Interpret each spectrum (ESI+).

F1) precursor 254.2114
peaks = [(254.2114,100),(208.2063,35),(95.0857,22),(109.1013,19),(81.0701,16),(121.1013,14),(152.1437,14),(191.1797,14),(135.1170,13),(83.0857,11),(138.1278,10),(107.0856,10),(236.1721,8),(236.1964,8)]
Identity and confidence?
Ion formula C15H28NO2+; adduct and structure open. Eluted at 534 s.
Peak formulas, by exact mass: 254.2114 = C15H28NO2+ precursor; 208.2063 = C14H26N+ (loss of CH2O2); 191.1797 = C14H23+ (loss of CH5NO2); 152.1437 = C10H18N+ (loss of C5H10O2); 138.1278 = C9H16N+ (loss of C6H12O2); 135.1170 = C10H15+ (loss of C5H13NO2); 121.1013 = C9H13+ (loss of C6H15NO2); 109.1013 = C8H13+ (loss of C7H15NO2); 107.0856 = C8H11+ (loss of C7H17NO2); 95.0857 = C7H11+ (loss of C8H17NO2); 83.0857 = C6H11+ (loss of C9H17NO2); 81.0701 = C6H9+ (loss of C9H19NO2)

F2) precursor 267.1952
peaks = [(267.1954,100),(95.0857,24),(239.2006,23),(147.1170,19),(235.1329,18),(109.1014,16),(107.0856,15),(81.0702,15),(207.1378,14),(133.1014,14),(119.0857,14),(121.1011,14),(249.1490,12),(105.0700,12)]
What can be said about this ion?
Ion formula C16H27O3+; adduct and structure open. Eluted at 536 s.
Peak formulas, by exact mass: 267.1954 = C16H27O3+ precursor; 239.2006 = C15H27O2+ (loss of CO); 207.1378 = C13H19O2+ (loss of C3H8O); 147.1170 = C11H15+ (loss of C5H12O3); 133.1014 = C10H13+ (loss of C6H14O3); 121.1011 = C9H13+ (loss of C7H14O3); 119.0857 = C9H11+ (loss of C7H16O3); 109.1014 = C8H13+ (loss of C8H14O3); 107.0856 = C8H11+ (loss of C8H16O3); 105.0700 = C8H9+ (loss of C8H18O3); 95.0857 = C7H11+ (loss of C9H16O3); 81.0702 = C6H9+ (loss of C10H18O3)

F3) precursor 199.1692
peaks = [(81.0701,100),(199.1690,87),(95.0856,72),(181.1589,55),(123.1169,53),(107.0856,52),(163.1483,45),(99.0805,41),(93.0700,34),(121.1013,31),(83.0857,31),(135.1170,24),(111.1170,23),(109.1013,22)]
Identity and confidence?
Ion formula C12H23O2+; adduct and structure open. Eluted at 537 s.
Peak formulas, by exact mass: 199.1690 = C12H23O2+ precursor; 181.1589 = C12H21O+ (loss of H2O); 163.1483 = C12H19+ (loss of 2 H2O); 135.1170 = C10H15+ (loss of C2H8O2); 123.1169 = C9H15+ (loss of C3H8O2); 121.1013 = C9H13+ (loss of C3H10O2); 111.1170 = C8H15+ (loss of C4H8O2); 109.1013 = C8H13+ (loss of C4H10O2); 107.0856 = C8H11+ (loss of C4H12O2); 99.0805 = C6H11O+ (loss of C6H12O); 95.0856 = C7H11+ (loss of C5H12O2); 93.0700 = C7H9+ (loss of C5H14O2); 83.0857 = C6H11+ (loss of C6H12O2); 81.0701 = C6H9+ (loss of C6H14O2)

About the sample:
Source given for the study: environmental samples
Acquired on: Q-Exactive
Preparation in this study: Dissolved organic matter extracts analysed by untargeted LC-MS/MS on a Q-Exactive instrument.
Method: Q-Exactive LC-MS/MS
Material: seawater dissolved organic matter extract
Project: DOM Scripps Pier - 02162016
Tags: dissolved organic matter, metabolomics, non-targted LC-MS/MS
Accession: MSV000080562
